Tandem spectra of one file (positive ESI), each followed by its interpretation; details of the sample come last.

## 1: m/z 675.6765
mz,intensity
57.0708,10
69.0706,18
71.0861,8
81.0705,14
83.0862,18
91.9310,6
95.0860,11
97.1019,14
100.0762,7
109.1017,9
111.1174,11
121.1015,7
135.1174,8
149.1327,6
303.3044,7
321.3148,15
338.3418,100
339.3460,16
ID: Composition C44H87N2O2+; not identified further. (p = 1.00). Retention 8.2 min.
Assigned peaks: 338.3418: C22H44NO+; 321.3148: C22H41O+; 149.1327: C11H17+; 135.1174: C10H15+; 121.1015: C9H13+; 111.1174: C8H15+; 109.1017: C8H13+; 100.0762: C5H10NO+; 97.1019: C7H13+; 95.0860: C7H11+; 83.0862: C6H11+; 81.0705: C6H9+; 71.0861: C5H11+; 69.0706: C5H9+; 57.0708: C4H9+

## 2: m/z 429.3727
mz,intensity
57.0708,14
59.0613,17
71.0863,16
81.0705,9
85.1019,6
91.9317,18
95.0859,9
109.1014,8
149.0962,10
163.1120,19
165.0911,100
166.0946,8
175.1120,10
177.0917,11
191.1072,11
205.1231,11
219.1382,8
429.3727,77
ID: Composition C29H49O2+; not identified further. (p = 0.90). Retention 8.2 min.
Assigned peaks: 429.3727: C29H49O2+ precursor; 219.1382: C14H19O2+; 205.1231: C13H17O2+; 191.1072: C12H15O2+; 177.0917: C11H13O2+; 175.1120: C12H15O+; 165.0911: C10H13O2+; 163.1120: C11H15O+; 149.0962: C10H13O+; 109.1014: C8H13+; 95.0859: C7H11+; 85.1019: C6H13+; 81.0705: C6H9+; 71.0863: C5H11+; 57.0708: C4H9+

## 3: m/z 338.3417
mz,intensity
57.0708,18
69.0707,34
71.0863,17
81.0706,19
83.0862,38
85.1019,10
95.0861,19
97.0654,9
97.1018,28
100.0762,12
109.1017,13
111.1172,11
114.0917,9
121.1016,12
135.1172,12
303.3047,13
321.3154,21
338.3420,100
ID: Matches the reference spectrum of FA 22:1 amide: C22H43NO, ion [M+H]+. The chain is known only by its carbons and double bonds. Retention 8.3 min.
Assigned peaks: 338.3420: C22H44NO+ precursor; 321.3154: C22H41O+ (NH3 lost); 303.3047: C22H39+ (H2O + NH3 lost); 135.1172: C10H15+; 121.1016: C9H13+; 114.0917: C6H12NO+; 111.1172: C8H15+; 109.1017: C8H13+; 100.0762: C5H10NO+; 97.1018: C7H13+; 97.0654: C6H9O+; 95.0861: C7H11+; 85.1019: C6H13+; 83.0862: C6H11+; 81.0706: C6H9+; 71.0863: C5H11+; 69.0707: C5H9+; 57.0708: C4H9+

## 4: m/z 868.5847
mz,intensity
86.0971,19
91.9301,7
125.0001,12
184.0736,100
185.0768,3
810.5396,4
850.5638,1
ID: Formula only (level 4): ion C51H83NO8P+; adduct uncertain. Retention 8.3 min.
Assigned peaks: 125.0001: C2H6O4P+; 86.0971: C5H12N+

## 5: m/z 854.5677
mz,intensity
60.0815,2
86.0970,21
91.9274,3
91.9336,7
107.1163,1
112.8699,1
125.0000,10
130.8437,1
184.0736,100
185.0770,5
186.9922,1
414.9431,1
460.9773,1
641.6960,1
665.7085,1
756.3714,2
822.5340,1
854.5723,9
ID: Lipid: PC 42:10 (C50H80NO8P, [M+H]+). Retention 8.7 min.
Assigned peaks: 854.5723: C50H81NO8P+ precursor; 125.0000: C2H6O4P+; 86.0970: C5H12N+

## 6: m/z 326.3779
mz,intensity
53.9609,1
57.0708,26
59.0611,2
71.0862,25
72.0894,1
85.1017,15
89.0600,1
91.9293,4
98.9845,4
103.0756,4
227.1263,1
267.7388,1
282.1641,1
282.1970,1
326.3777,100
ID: Composition C22H48N+; not identified further. (p = 0.95). Retention 8.7 min.
Assigned peaks: 326.3777: C22H48N+ precursor; 85.1017: C6H13+; 71.0862: C5H11+; 57.0708: C4H9+

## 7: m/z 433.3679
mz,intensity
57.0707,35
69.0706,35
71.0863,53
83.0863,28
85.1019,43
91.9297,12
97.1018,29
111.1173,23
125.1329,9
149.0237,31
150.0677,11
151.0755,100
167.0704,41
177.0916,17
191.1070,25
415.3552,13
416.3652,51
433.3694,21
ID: Composition C28H49O3+; not identified further. (p = 0.99). Retention 8.8 min.
Assigned peaks: 433.3694: C28H49O3+ precursor; 415.3552: C28H47O2+ (H2O lost); 191.1070: C12H15O2+; 177.0916: C11H13O2+; 167.0704: C9H11O3+; 151.0755: C9H11O2+; 125.1329: C9H17+; 111.1173: C8H15+; 97.1018: C7H13+; 85.1019: C6H13+; 83.0863: C6H11+; 71.0863: C5H11+; 69.0706: C5H9+; 57.0707: C4H9+
Candidates for C28H48O3 [M+H]+, with the chance of each: beta-Tocopheryl quinone, CC1=CC(=O)C(C)=C(CCC(C)(O)CCCC(C)CCCC(C)CCCC(C)C)C1=O 12%; CC1=C(C)C2(O)OC(C)(CCCC(C)CCCC(C)CCCC(C)C)CCC2=CC1=O 12%; gamma-tocopherylquinone, CC1=C(C)C(=O)C(CCC(C)(O)CCCC(C)CCCC(C)CCCC(C)C)=CC1=O 6%; none of these 70%

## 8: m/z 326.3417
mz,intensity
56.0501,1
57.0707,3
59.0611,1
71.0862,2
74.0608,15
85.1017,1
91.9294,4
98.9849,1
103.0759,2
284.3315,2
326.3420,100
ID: Ion C21H44NO+, likely [M+H]+ of C21H43NO; structure open. (p = 0.95). Retention 8.9 min.
Assigned peaks: 326.3420: C21H44NO+ precursor; 284.3315: C19H42N+ (C2H2O lost); 85.1017: C6H13+; 74.0608: C3H8NO+; 71.0862: C5H11+; 57.0707: C4H9+
Candidates for C21H43NO [M+H]+, with the chance of each: N-methyl-N-octadecylacetamide, CCCCCCCCCCCCCCCCCCN(C)C(C)=O 48%; none of these 52%

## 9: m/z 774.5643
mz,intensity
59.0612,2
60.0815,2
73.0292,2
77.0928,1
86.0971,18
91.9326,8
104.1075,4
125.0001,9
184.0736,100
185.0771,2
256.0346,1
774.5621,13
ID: Composition C42H81NO9P+; not identified further. (p = 0.95). Retention 8.9 min.
Assigned peaks: 774.5621: C42H81NO9P+ precursor; 125.0001: C2H6O4P+; 104.1075: C5H14NO+; 86.0971: C5H12N+

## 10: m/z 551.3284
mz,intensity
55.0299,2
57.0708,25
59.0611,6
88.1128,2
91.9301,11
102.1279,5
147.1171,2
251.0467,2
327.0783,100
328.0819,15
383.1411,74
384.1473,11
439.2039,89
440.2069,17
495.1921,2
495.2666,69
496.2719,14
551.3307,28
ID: Composition C34H48O4P+; not identified further. (p = 0.99). Retention 9.2 min.
Assigned peaks: 551.3307: C34H48O4P+ precursor; 495.2666: C30H40O4P+ (C4H8 lost); 439.2039: C26H32O4P+ (C8H16 lost); 383.1411: C22H24O4P+ (C12H24 lost); 327.0783: C18H16O4P+; 57.0708: C4H9+

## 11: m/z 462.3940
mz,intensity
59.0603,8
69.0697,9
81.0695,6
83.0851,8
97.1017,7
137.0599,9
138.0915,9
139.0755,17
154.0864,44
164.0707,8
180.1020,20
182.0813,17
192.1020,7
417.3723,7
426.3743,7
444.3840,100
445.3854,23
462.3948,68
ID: Composition C29H52NO3+; not identified further. (p = 0.92). Retention 9.2 min.
Assigned peaks: 462.3948: C29H52NO3+ precursor; 444.3840: C29H50NO2+ (H2O lost); 426.3743: C29H48NO+ (2 H2O lost); 417.3723: C28H49O2+ (CH3NO lost); 192.1020: C11H14NO2+; 182.0813: C9H12NO3+; 180.1020: C10H14NO2+; 164.0707: C9H10NO2+; 154.0864: C8H12NO2+; 139.0755: C8H11O2+; 138.0915: C8H12NO+; 137.0599: C8H9O2+; 97.1017: C7H13+; 83.0851: C6H11+; 81.0695: C6H9+; 69.0697: C5H9+

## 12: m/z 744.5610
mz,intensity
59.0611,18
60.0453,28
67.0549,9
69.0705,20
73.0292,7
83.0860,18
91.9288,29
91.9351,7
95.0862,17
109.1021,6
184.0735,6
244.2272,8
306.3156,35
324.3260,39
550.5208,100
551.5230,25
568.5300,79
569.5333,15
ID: Composition C41H78NO10+; not identified further. (p = 0.91). Retention 9.5 min.
Assigned peaks: 568.5300: C35H70NO4+ (C6H8O6 lost); 550.5208: C35H68NO3+ (C6H10O7 lost); 324.3260: C21H42NO+; 306.3156: C21H40N+; 244.2272: C14H30NO2+; 109.1021: C8H13+; 95.0862: C7H11+; 83.0860: C6H11+; 73.0292: C3H5O2+; 69.0705: C5H9+; 67.0549: C5H7+; 60.0453: C2H6NO+
Candidates, with the chance of each: CCCCCCCCCCCCC(O)C(=O)NC(COC1OC(C(=O)O)C(O)C(O)C1O)C(O)CCCCCCCCCC1CC1CCCCCC as [M+H]+ 30%; CCCCCCCCCCCCCCCCCC(O)C(O)C(COC1OC(C(=O)O)C(O)C(O)C1O)NC(=O)C(O)CCCCCCCCCCCC as [M+H-H2O]+ (in silico) 7%; CCCCCCCCCCCCC(O)C(=O)NC(COC1OC(C(=O)O)C(O)C(O)C1O)C(O)CCCCCCCCCC1(CCCCCC)CC1 as [M+H]+ 3%; none of these 60%

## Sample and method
Organism or sample type: Homo sapiens
Mass spectrometer: Q-Exactive
Preparation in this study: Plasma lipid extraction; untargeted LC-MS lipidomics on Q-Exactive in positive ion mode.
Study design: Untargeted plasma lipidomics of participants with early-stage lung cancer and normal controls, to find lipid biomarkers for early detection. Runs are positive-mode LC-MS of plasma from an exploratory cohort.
Material: plasma
Clinical group: normal control
Method: positive mode LC-MS, Q-Exactive
Study: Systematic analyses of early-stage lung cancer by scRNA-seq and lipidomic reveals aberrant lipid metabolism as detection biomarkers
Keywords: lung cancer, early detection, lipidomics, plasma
